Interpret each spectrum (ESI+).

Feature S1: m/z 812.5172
{184.0731, 100} "C5H15NO4P+"|{167.9795, 86}|{124.9374, 33}|{207.9990, 26}|{349.2109, 24}|{185.9905, 19}|{95.0857, 10} "C7H11+"|{90.9766, 8}
{86.0964, 8} "C5H12N+"|{463.2213, 7}|{341.3044, 7} "C21H41O3+"|{176.9924, 7}|{120.9658, 7}|{329.2415, 6}|{528.2473, 6}|{588.0130, 6}
{337.6545, 6}|{57.0703, 6} "C4H9+"|{178.9792, 6}|{81.0696, 5} "C6H9+"|{200.9506, 5}|{329.8436, 5}|{111.0102, 5}|{443.2571, 5}
{337.3514, 5}|{53.9469, 4}
Best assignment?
Level 4: C47H75NO8P+. tR 706 s.

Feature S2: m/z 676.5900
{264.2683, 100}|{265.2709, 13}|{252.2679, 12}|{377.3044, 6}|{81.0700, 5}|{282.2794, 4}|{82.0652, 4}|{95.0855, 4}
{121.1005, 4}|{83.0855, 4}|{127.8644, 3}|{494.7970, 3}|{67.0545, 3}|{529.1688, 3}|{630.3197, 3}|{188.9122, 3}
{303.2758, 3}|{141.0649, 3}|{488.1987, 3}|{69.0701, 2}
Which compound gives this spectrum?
No annotation. tR 582 s.

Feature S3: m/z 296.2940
{296.2938, 100} "C19H38NO+ precursor"|{254.2846, 47} "C17H36N+"|{83.0856, 38} "C6H11+"|{97.1012, 31} "C7H13+"|{69.0702, 30} "C5H9+"|{60.0449, 24} "C2H6NO+"|{57.0704, 23} "C4H9+"|{111.1167, 16} "C8H15+"
{90.9767, 16}|{55.0547, 13} "C4H7+"|{218.8684, 13}|{71.0859, 13} "C5H11+"|{85.1012, 12} "C6H13+"|{125.1324, 4} "C9H17+"|{158.9644, 4}|{91.9107, 4}
{91.9801, 3}|{254.1382, 3}|{159.9674, 3}|{291.0484, 3}|{232.8575, 3}|{269.9333, 2}|{139.1485, 2} "C10H19+"|{87.9768, 2}
{115.1463, 2}|{178.0616, 2}
Identity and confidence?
Ion formula C19H38NO+; adduct and structure open. tR 706 s.

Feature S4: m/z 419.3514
{401.3413, 100} "C27H45O2+"|{81.0700, 27} "C6H9+"|{115.0750, 24} "C6H11O2+"|{383.3311, 22} "C27H43O+"|{69.0702, 21} "C5H9+"|{184.0735, 21}|{71.0493, 17} "C4H7O+"|{95.0855, 16} "C7H11+"
{109.1013, 16} "C8H13+"|{107.0852, 15} "C8H11+"|{157.1010, 14} "C12H13+"|{71.0859, 12} "C5H11+"|{402.3431, 12}|{149.1323, 12} "C11H17+"|{159.1169, 7} "C12H15+"|{135.1166, 6} "C10H15+"
{57.0703, 6} "C4H9+"|{97.1011, 6} "C7H13+"|{247.2426, 6} "C18H31+"|{365.3228, 5}|{163.1483, 5} "C12H19+"|{121.1012, 5} "C9H13+"|{145.1012, 5} "C11H13+"|{175.1112, 5} "C12H15O+"
{147.1169, 5} "C11H15+"|{251.0454, 5}|{83.0853, 4} "C6H11+"|{67.0546, 4} "C5H7+"|{171.1165, 4} "C13H15+"|{123.1167, 4}|{118.9722, 3}|{177.1260, 3}
{384.3321, 3}|{402.1428, 3}|{105.0703, 3}
Identity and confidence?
Ion formula C27H47O3+; adduct and structure open. Class: Steroids and steroid derivatives. tR 487 s.

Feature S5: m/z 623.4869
{293.2099, 100} "C18H29O3+"|{71.0857, 27} "C5H11+"|{367.2479, 13} "C21H35O5+"|{81.0698, 11} "C6H9+"|{95.0855, 10} "C7H11+"|{99.0804, 9} "C6H11O+"|{67.0547, 8} "C5H7+"|{85.1013, 7} "C6H13+"
{69.0702, 7} "C5H9+"|{136.0737, 7}|{151.1104, 7}|{91.9143, 6}|{109.1012, 6} "C8H13+"|{80.0628, 5}
Which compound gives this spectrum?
Ion formula C37H67O7+; adduct and structure open. Class: Fatty Acyls. tR 574 s.

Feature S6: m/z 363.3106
{89.0597, 100}|{57.0703, 29} "C4H9+"|{133.0857, 26}|{71.0858, 25} "C5H11+"|{195.1222, 13} "C8H19O5+"|{85.1013, 9} "C6H13+"|{95.0857, 9}|{186.0673, 7}
{265.8833, 7}|{156.1533, 6}
Which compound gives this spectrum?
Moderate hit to 3,6,9,12-Tetraoxatetracosan-1-ol, CCCCCCCCCCCCOCCOCCOCCOCCO; C20H42O5 as [M+H]+. The formula is firmer than the structure. The spectrum does not place double bonds or branches. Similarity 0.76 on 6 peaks. tR 429 s.

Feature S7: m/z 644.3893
{461.3226, 100} "C26H46NaO5+"|{86.0965, 75} "C5H12N+"|{146.9817, 61} "C2H5NaO4P+"|{585.3169, 36} "C28H51NaO9P+"|{71.0494, 14} "C4H7O+"|{462.3242, 12}|{644.3895, 11} "C31H60NNaO9P+ precursor"|{184.0731, 10}
{99.0441, 9} "C5H7O2+"|{57.0704, 8} "C4H9+"|{81.0337, 8} "C5H5O+"|{503.3734, 8}|{71.0859, 7} "C5H11+"|{439.3420, 6} "C26H47O5+"|{95.0854, 5} "C7H11+"|{85.1012, 5} "C6H13+"
{469.2675, 5} "C23H43NaO6P+"|{301.0441, 3}|{81.0699, 3}|{586.3187, 3}|{71.0732, 2}
Which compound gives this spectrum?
Ion formula C31H60NNaO9P+; adduct and structure open. Class: Glycerophospholipids. tR 436 s.

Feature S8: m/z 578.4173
{184.0732, 100} "C5H15NO4P+"|{104.1069, 85} "C5H14NO+"|{86.0965, 19} "C5H12N+"|{578.4183, 8} "C30H61NO7P+ precursor"|{124.9998, 7} "C2H6O4P+"|{60.0812, 5} "C3H10N+"
Best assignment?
[M+H]+ of LPC 22:1, C30H60NO7P (rule-based lipid annotation). Double-bond position and branching are not determined. tR 458 s.

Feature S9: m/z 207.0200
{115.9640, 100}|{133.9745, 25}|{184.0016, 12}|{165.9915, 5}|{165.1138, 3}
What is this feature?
Unknown. tR 634 s.

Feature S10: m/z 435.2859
{169.0259, 100} "C4H10O5P+"|{112.9997, 40} "CH6O4P+"|{184.0733, 11}|{86.0964, 10}|{57.0703, 4}|{71.0860, 3}|{67.0547, 2}|{80.9524, 2}
{429.4585, 2}
Best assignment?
C22H44O6P+; most likely C22H43O6P as [M+H]+. No structure assigned. tR 477 s.
Structure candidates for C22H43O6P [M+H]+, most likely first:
- CCCCCCCCC=CCCCCCCC=COCC(O)COP(=O)(O)OC (in silico) (0.15)
- none of these (0.85)

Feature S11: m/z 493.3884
{109.1011, 100} "C8H13+"|{67.0546, 65} "C5H7+"|{95.0855, 30} "C7H11+"|{493.3927, 30} "C30H53O5+ precursor"|{81.0702, 27} "C6H9+"|{69.0703, 12} "C5H9+"|{135.1167, 12} "C10H15+"|{173.1172, 12} "C9H17O3+"
{71.0494, 10} "C4H7O+"|{83.0856, 10} "C6H11+"|{121.1004, 10} "C9H13+"|{55.0545, 9} "C4H7+"|{57.0702, 7} "C4H9+"|{155.1065, 7} "C9H15O2+"|{50.0047, 5}
Identity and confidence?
Ion formula C30H53O5+; adduct and structure open. tR 538 s.

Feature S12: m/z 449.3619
{81.0701, 100} "C6H9+"|{57.0704, 36} "C4H9+"|{449.3622, 29} "C28H49O4+ precursor"|{184.0730, 29} "C9H12O4+•"|{67.0545, 26} "C5H7+"|{109.0650, 26} "C7H9O+"|{71.0859, 24} "C5H11+"|{95.0854, 24} "C7H11+"
{86.0964, 10}|{109.1012, 8} "C8H13+"|{79.0544, 7} "C6H7+"|{85.1013, 7} "C6H13+"|{149.0713, 6}
What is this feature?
Formula C28H48O4 ([M+H]+), rings plus double bonds: 5. No structure assigned. tR 434 s.

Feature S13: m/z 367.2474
{293.2104, 100} "C18H29O3+"|{71.0858, 30} "C5H11+"|{125.0960, 26} "C8H13O+"|{99.0804, 21} "C6H11O+"|{97.1012, 16} "C7H13+"|{189.1118, 15} "C9H17O4+"|{367.2467, 11} "C21H35O5+ precursor"|{67.0544, 10} "C5H7+"
{81.0700, 9} "C6H9+"|{275.2010, 6} "C18H27O2+"|{294.2136, 5}|{107.0854, 5} "C8H11+"|{93.0699, 5} "C7H9+"|{69.0702, 5} "C5H9+"|{83.0855, 4} "C6H11+"|{79.0543, 4}
{55.0547, 3}|{91.9145, 3}|{95.0855, 3}|{105.0692, 3}|{109.1016, 3}|{123.1161, 3}
Annotation?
Ion formula C21H35O5+; adduct and structure open. tR 573 s.

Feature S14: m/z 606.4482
{184.0731, 100} "C5H15NO4P+"|{104.1069, 86} "C5H14NO+"|{86.0964, 16} "C5H12N+"|{124.9995, 6} "C2H6O4P+"|{606.4500, 4} "C32H65NO7P+ precursor"|{571.7499, 4}|{546.8264, 4}|{221.7754, 4}
Which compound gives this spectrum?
Fragments are those of a lysophosphatidylcholine. Mass fits LPC 24:1, C32H64NO7P, as [M+H]+. The chain is known only by its carbons and double bonds. tR 502 s.

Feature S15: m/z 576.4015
{184.0731, 100} "C5H15NO4P+"|{104.1069, 77} "C5H14NO+"|{86.0965, 25} "C5H12N+"|{124.9995, 6} "C2H6O4P+"|{166.8885, 4}|{512.4427, 4}|{146.9467, 4}|{157.9005, 3}
Which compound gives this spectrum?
[M+H]+ of LPC 22:2, C30H58NO7P (rule-based lipid annotation). tR 431 s.

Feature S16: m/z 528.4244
{339.2891, 100} "C21H39O3+"|{229.1432, 72} "C12H21O4+"|{109.1010, 65} "C8H13+"|{493.3878, 36} "C30H53O5+"|{173.1173, 27} "C9H17O3+"|{83.0853, 13} "C6H11+"|{121.1003, 11} "C9H13+"|{114.0125, 8}
{98.9560, 7}|{105.9707, 7}|{111.0413, 7}|{91.9529, 6}|{67.0544, 6} "C5H7+"
Best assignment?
C30H58NO6+; most likely C30H54O6 as [M+NH4]+. No structure assigned. tR 538 s.

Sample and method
Sample origin: Mus musculus
Instrument: Q Exactive
Study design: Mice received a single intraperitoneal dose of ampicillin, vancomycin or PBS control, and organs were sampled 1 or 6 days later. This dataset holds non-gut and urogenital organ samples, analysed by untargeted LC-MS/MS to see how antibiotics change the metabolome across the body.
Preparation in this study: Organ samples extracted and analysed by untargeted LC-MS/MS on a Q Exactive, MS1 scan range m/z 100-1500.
Material: thymus
Sex: female
Data set: ABX 3D Mouse Plates 22-28
